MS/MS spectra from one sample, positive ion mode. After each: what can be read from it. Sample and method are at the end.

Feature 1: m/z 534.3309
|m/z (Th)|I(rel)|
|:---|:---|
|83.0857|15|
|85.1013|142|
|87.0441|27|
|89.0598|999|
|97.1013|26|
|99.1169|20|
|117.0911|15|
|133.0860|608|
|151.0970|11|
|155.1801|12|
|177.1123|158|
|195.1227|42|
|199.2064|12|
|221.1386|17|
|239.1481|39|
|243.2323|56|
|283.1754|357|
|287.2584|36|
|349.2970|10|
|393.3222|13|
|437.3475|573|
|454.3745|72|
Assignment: Ion C23H52NO10S+, likely [M+NH4]+ of C23H48O10S; structure open. Class: Organic sulfuric acids and derivatives. tR 13.0 min.
Candidates for C23H48O10S [M+NH4]+, with the chance of each: CCCCCCCCCCCOCCOCCOCCOCCOCCOCCOS(=O)(=O)O (in silico) (19%); not listed (81%)
Peaks: 437.3475 = C23H49O7+ (H3NO3S lost); 283.1754 = C12H27O7+; 243.2323 = C15H31O2+; 195.1227 = C8H19O5+; 177.1123 = C8H17O4+; 89.0598 = C4H9O2+; 85.1013 = C6H13+

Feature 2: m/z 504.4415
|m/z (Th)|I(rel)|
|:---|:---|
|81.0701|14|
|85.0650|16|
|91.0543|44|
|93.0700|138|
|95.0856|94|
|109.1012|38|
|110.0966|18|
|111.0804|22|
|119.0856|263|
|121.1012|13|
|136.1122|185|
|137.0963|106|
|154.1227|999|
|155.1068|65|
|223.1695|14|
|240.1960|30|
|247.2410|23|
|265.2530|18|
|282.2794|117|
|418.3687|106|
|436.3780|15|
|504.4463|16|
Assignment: Composition C32H58NO3+; not identified further. Class: Fatty Acyls. tR 12.8 min.
Peaks: 504.4463 = precursor; 418.3687 = C27H48NO2+ (C5H10O lost); 282.2794 = C18H36NO+; 155.1068 = C9H15O2+; 154.1227 = C9H16NO+; 137.0963 = C9H13O+; 136.1122 = C9H14N+; 119.0856 = C9H11+; 95.0856 = C7H11+; 93.0700 = C7H9+; 91.0543 = C7H7+

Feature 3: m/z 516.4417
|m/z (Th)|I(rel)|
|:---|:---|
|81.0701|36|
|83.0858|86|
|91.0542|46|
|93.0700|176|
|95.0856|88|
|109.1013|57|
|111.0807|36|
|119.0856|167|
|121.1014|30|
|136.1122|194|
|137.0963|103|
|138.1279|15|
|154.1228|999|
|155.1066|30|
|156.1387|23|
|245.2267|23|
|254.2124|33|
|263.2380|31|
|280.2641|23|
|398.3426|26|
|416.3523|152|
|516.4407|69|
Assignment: Composition C33H58NO3+; not identified further. tR 12.5 min.
Peaks: 516.4407 = precursor; 416.3523 = C27H46NO2+; 154.1228 = C9H16NO+; 137.0963 = C9H13O+; 136.1122 = C9H14N+; 119.0856 = C9H11+; 109.1013 = C8H13+; 95.0856 = C7H11+; 93.0700 = C7H9+; 91.0542 = C7H7+; 83.0858 = C6H11+

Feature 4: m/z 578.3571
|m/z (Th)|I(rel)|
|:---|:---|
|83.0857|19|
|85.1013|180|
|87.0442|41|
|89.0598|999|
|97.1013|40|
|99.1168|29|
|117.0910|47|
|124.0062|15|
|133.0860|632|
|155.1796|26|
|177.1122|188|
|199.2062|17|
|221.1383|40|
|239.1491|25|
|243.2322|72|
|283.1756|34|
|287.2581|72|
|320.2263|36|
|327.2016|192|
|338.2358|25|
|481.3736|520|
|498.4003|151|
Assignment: Ion C25H56NO11S+, likely [M+NH4]+ of C25H52O11S; structure open. Class: Organic sulfuric acids and derivatives. tR 13.1 min.
Candidates for C25H52O11S [M+NH4]+, with the chance of each: CCCCCCCCCCCOCCOCCOCCOCCOCCOCCOCCOS(=O)(=O)O (50%); not listed (50%)
Peaks: 481.3736 = C25H53O8+ (H3NO3S lost); 327.2016 = C14H31O8+; 287.2581 = C17H35O3+; 243.2322 = C15H31O2+; 221.1383 = C10H21O5+; 177.1122 = C8H17O4+; 117.0910 = C6H13O2+; 89.0598 = C4H9O2+; 87.0442 = C4H7O2+; 85.1013 = C6H13+

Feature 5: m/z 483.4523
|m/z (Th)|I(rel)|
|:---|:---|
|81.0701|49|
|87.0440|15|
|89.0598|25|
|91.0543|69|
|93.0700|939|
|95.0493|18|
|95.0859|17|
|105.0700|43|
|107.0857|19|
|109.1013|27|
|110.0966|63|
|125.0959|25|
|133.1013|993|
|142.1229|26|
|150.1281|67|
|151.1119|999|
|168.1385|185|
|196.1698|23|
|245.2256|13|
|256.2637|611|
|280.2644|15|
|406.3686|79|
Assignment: Composition C29H59N2O3+; not identified further. This ion alone may not settle the call. tR 11.8 min.
Peaks: 406.3686 = C26H48NO2+ (C3H11NO lost); 256.2637 = C16H34NO+; 168.1385 = C10H18NO+; 151.1119 = C10H15O+; 150.1281 = C10H16N+; 110.0966 = C7H12N+; 105.0700 = C8H9+; 93.0700 = C7H9+; 91.0543 = C7H7+; 81.0701 = C6H9+

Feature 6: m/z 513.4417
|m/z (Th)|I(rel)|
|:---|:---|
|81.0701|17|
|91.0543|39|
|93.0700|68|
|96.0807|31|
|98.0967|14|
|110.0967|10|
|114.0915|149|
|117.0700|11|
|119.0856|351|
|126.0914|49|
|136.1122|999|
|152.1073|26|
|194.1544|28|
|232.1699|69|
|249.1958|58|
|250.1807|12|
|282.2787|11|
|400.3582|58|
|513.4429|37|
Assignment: Formula C33H56N2O2 ([M+H]+), rings plus double bonds: 7. No structure assigned. tR 12.4 min.
Peaks: 513.4429 = precursor; 400.3582 = C27H46NO+; 249.1958 = C15H25N2O+; 232.1699 = C15H22NO+; 136.1122 = C9H14N+; 126.0914 = C7H12NO+; 119.0856 = C9H11+; 114.0915 = C6H12NO+; 93.0700 = C7H9+

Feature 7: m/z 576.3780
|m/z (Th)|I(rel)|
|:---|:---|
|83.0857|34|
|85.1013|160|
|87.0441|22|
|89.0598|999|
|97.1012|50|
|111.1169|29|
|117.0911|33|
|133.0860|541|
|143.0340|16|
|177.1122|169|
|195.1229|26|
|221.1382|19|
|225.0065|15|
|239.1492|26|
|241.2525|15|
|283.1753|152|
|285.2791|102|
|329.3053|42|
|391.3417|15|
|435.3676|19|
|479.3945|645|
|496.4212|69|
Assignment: Ion C26H58NO10S+, likely [M+NH4]+ of C26H54O10S; structure open. Class: Organic sulfuric acids and derivatives. tR 13.1 min.
Candidates for C26H54O10S [M+NH4]+, with the chance of each: CCCCCCCCCCCCCCOCCOCCOCCOCCOCCOCCOS(=O)(=O)O (30%); not listed (70%)
Peaks: 479.3945 = C26H55O7+ (H3NO3S lost); 329.3053 = C20H41O3+; 285.2791 = C18H37O2+; 283.1753 = C12H27O7+; 177.1122 = C8H17O4+; 97.1012 = C7H13+; 89.0598 = C4H9O2+; 85.1013 = C6H13+

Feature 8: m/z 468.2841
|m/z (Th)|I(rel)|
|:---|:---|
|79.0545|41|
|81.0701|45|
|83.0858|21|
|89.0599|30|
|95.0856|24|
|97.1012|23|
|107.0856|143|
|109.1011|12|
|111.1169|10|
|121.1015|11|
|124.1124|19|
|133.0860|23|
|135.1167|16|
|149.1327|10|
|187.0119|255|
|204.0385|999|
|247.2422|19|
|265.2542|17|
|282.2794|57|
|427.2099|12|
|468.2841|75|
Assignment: Unassigned. tR 12.4 min.

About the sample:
Source given for the study: environmental samples
MS platform: Q Exactive
Study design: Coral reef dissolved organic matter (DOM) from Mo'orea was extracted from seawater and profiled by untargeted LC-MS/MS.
Setting: coral reef, Mo'orea
Material: seawater DOM (PPL extract)
Method: Q Exactive LC-MS/MS, PPL extract
Study: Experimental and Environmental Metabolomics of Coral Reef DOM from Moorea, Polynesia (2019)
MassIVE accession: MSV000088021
